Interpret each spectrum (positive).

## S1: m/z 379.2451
251.1254 [2] C12H20NaO4+
300.9522 [1]
361.2351 [2] C20H34NaO4+ loss of H2O
365.1630 [1]
379.2449 [100] C20H36NaO5+ (precursor)
-> The ion is C20H36NaO5+. Estimated probability 0.91. RT 6.9 min. Energy setting: 40.

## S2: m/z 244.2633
57.0706 [9] C4H9+
58.0659 [6] C3H8N+
62.0607 [5] C2H8NO+
71.0862 [5] C5H11+
76.0762 [4] C3H10NO+
85.1016 [3] C6H13+
217.0750 [4]
226.2533 [2] C15H32N+ loss of H2O
235.0852 [1]
244.2634 [100] C15H34NO+ (precursor)
-> Likely formula C15H33NO ([M+H]+, ion C15H34NO+). Estimated probability 0.86. RT 6.7 min. Energy setting: 40.

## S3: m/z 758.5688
60.0815 [3]
86.0969 [22] C5H12N+
124.9999 [17] C2H6O4P+
184.0733 [100] C5H15NO4P+
758.5719 [3] C42H81NO8P+ (precursor)
-> phosphatidylcholine; PC 34:2; C42H80NO8P; [M+H]+. RT 6.8 min. Energy setting: 40.

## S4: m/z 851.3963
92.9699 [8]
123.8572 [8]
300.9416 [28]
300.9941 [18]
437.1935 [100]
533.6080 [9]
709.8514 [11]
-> Unassigned. RT 6.7 min. Energy setting: 40.

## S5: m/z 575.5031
55.0550 [10] C4H7+
57.0707 [22] C4H9+
67.0549 [33] C5H7+
69.0706 [9] C5H9+
71.0862 [12] C5H11+
81.0705 [35] C6H9+
83.0860 [9] C6H11+
95.0859 [30] C7H11+
109.1015 [12] C8H13+
575.5029 [100] C37H67O4+ (precursor)
-> Likely formula C37H68O5 ([M+H-H2O]+, ion C37H67O4+). Estimated probability 0.94. RT 6.8 min. Energy setting: 40.

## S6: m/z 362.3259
57.0707 [4] C4H9+
70.0658 [10] C4H8N+
88.0762 [6] C4H10NO+
90.9771 [6]
102.0917 [4] C5H12NO+
132.1020 [5] C6H14NO2+
146.1176 [5] C7H16NO2+
256.2635 [20] C16H34NO+
300.2897 [29] C18H38NO2+ loss of C2H6O2
362.3262 [100] C20H44NO4+ (precursor)
-> The ion is C20H44NO4+. Likely class: Organonitrogen compounds. Estimated probability 1.00. RT 6.7 min. Energy setting: 40.

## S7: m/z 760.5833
60.0815 [4]
86.0969 [21] C5H12N+
124.9999 [18] C2H6O4P+
184.0733 [100] C5H15NO4P+
760.5853 [4] C42H83NO8P+ (precursor)
-> PC 34:1, C42H82NO8P, [M+H]+; phosphatidylcholine by its class-specific fragments. RT 6.7 min. Energy setting: 40.

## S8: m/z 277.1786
57.0706 [25] C4H9+
67.0548 [20] C5H7+
79.0548 [19] C6H7+
81.0706 [20] C6H9+
93.0704 [27] C7H9+
107.0856 [22] C8H11+
133.0649 [16] C9H9O+
179.1068 [17] C11H15O2+ loss of C6H10O
235.1693 [54] C15H23O2+ loss of C2H2O
277.1795 [100] C17H25O3+ (precursor)
-> The ion is C17H25O3+. Estimated probability 1.00. RT 6.7 min. Energy setting: 40.

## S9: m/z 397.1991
119.0856 [100] C9H11+
120.0892 [3]
269.1356 [3]
365.2655 [4]
379.2435 [4]
397.1987 [5] C24H29O5+ (precursor)
-> The ion is C24H29O5+. Estimated probability 0.96. RT 6.7 min. Energy setting: 40.
Possible structures for C24H30O6 [M+H-H2O]+ (probability): Dimethyldibenzylidene sorbitol, Cc1ccc(C2OC3COC(c4ccc(C)c(C)c4)OC3C(C(O)CO)O2)cc1C 0.21 | Cc1ccc(C)c(C2OC3COC(c4cc(C)ccc4C)OC3C(C(O)CO)O2)c1 0.07 | not listed 0.72

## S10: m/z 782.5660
57.0705 [14] C4H9+
67.0548 [13] C5H7+
71.0734 [11]
86.0968 [61] C5H12N+
95.0859 [15] C7H11+
146.9815 [100] C2H5NaO4P+
184.0732 [28]
599.4987 [43]
723.4918 [49] C39H73NaO8P+ loss of C3H9N
782.5674 [60] C42H82NNaO8P+ (precursor)
-> Best ion formula, uncertain: C42H82NNaO8P+. Likely class: Glycerophospholipids. Estimated probability 0.64. RT 6.8 min. Energy setting: 40.

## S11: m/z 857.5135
67.0548 [8] C5H7+
71.0860 [3]
81.0705 [9] C6H9+
95.0857 [9] C7H11+
203.0526 [6] C6H12NaO6+
283.0186 [100] C6H13NaO9P+
575.5027 [12]
597.4846 [8]
857.5148 [17] C43H79NaO13P+ (precursor)
-> Likely formula C43H79O13P ([M+Na]+, ion C43H79NaO13P+). Likely class: Glycerophospholipids. Estimated probability 0.98. RT 6.8 min. Energy setting: 40.

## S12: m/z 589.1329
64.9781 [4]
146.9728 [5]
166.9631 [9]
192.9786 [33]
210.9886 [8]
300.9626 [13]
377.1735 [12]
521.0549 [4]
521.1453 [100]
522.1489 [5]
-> No annotation. RT 6.7 min. Energy setting: 40.

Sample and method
Organism: Triticum aestivum
Mass spectrometer: Thermo Q Exactive HF-X Orbitrap
Method: positive polarity, C18
Strain: Zhengmai 7698
Extract: 80% methanol
Material: grain
This injection: sample source: wheat grains; cultivar: ZM7698
Dataset: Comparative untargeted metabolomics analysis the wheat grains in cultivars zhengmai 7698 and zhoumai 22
